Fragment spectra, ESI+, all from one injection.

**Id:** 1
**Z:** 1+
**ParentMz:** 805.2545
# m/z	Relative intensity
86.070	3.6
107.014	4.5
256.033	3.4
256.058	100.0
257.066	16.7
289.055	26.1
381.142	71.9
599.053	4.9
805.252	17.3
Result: Unassigned. Elutes at 781 s.

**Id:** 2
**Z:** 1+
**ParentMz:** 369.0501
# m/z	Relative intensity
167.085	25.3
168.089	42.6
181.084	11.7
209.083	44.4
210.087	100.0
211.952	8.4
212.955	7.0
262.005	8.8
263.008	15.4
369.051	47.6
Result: Unassigned. Elutes at 767 s.

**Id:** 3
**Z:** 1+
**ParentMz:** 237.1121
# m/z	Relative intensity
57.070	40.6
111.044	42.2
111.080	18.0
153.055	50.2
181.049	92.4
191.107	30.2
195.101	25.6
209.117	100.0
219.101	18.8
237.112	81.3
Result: The ion is C13H17O4+. Estimated probability 0.99. Elutes at 751 s.
Peak formulas, by exact mass: 57.070: C4H9+ | 111.044: C6H7O2+ | 111.080: C7H11O+ | 153.055: C8H9O3+ (C5H8O lost) | 181.049: C9H9O4+ (C4H8 lost) | 191.107: C12H15O2+ (CH2O2 lost) | 195.101: C11H15O3+ (C2H2O lost) | 209.117: C12H17O3+ (CO lost) | 219.101: C13H15O3+ (H2O lost) | 237.112: precursor

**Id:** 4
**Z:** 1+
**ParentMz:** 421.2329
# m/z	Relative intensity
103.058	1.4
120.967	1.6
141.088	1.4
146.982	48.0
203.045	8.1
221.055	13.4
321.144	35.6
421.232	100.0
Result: C18H39NaO7P+; most likely C18H39O7P as [M+Na]+. No structure assigned. Class: Organic phosphoric acids and derivatives. Estimated probability 1.00. Elutes at 759 s.
Peak formulas, by exact mass: 146.982: C2H5NaO4P+ | 203.045: C6H13NaO4P+ | 221.055: C6H15NaO5P+ | 321.144: C12H27NaO6P+ | 421.232: precursor
Chance of each structure for C18H39O7P [M+Na]+: Tri(butoxyethyl)phosphate, CCCCOCCOP(=O)(OCCOCCCC)OCCOCCCC 17% | other 83%

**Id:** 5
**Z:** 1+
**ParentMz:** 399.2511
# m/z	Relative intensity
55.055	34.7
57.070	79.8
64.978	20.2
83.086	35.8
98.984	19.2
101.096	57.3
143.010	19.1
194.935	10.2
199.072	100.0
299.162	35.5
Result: Best structure, with high confidence: Tri(butoxyethyl)phosphate, CCCCOCCOP(=O)(OCCOCCCC)OCCOCCCC (C18H39O7P, [M+H]+). Class: Organic phosphoric acids and derivatives. Estimated probability 0.96. Elutes at 759 s.
Peak formulas, by exact mass: 55.055: C4H7+ | 57.070: C4H9+ | 83.086: C6H11+ | 98.984: H4O4P+ | 101.096: C6H13O+ | 143.010: C2H8O5P+ | 199.072: C6H16O5P+ | 299.162: C12H28O6P+
Chance of each structure for C18H39O7P [M+H]+: Tri(butoxyethyl)phosphate, CCCCOCCOP(=O)(OCCOCCCC)OCCOCCCC 96% | other 4%

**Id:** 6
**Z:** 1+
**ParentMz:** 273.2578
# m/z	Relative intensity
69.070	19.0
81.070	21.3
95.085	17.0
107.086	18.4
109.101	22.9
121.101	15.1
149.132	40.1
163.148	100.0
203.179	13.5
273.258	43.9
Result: The ion is C20H33+. Estimated probability 1.00. Elutes at 758 s.
Peak formulas, by exact mass: 69.070: C5H9+ | 81.070: C6H9+ | 95.085: C7H11+ | 107.086: C8H11+ | 109.101: C8H13+ | 121.101: C9H13+ | 149.132: C11H17+ | 163.148: C12H19+ | 203.179: C15H23+ (C5H10 lost) | 273.258: precursor

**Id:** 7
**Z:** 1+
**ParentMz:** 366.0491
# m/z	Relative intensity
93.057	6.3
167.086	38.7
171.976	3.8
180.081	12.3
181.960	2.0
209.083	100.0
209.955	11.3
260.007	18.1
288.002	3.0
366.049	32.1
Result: C20H16BrNO, [M+H]+: N-(4-bromophenyl)-2,2-diphenylacetamide or an isomer (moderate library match). O=C(Nc1ccc(Br)cc1)C(c1ccccc1)c1ccccc1. Belongs to Benzene and substituted derivatives. Elutes at 766 s.
Peak formulas, by exact mass: 167.086: C13H11+ | 180.081: C13H10N+ | 181.960: C7H5BrN+ | 209.083: C14H11NO+• | 209.955: C8H5BrNO+ | 260.007: C13H11BrN+ | 366.049: precursor

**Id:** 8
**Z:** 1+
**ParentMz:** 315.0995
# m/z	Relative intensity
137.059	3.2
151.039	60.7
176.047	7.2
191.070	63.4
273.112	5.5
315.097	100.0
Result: Not annotated. Elutes at 763 s.

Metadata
MS platform: Q Exactive
Preparation in this study: Natural product library mixture, with and without UV exposure, analysed by LC-MS on a Q Exactive.
Study design: A mixture of natural products from an NIH library was exposed to UV light and compared with the unexposed mixture. Acetonitrile solvent blanks were run alongside. The aim is to track photochemical transformation of the compounds.
Treatment: no UV (control)
Material: natural products mixture
Study: NIH Natural products mixture exposed to UV light
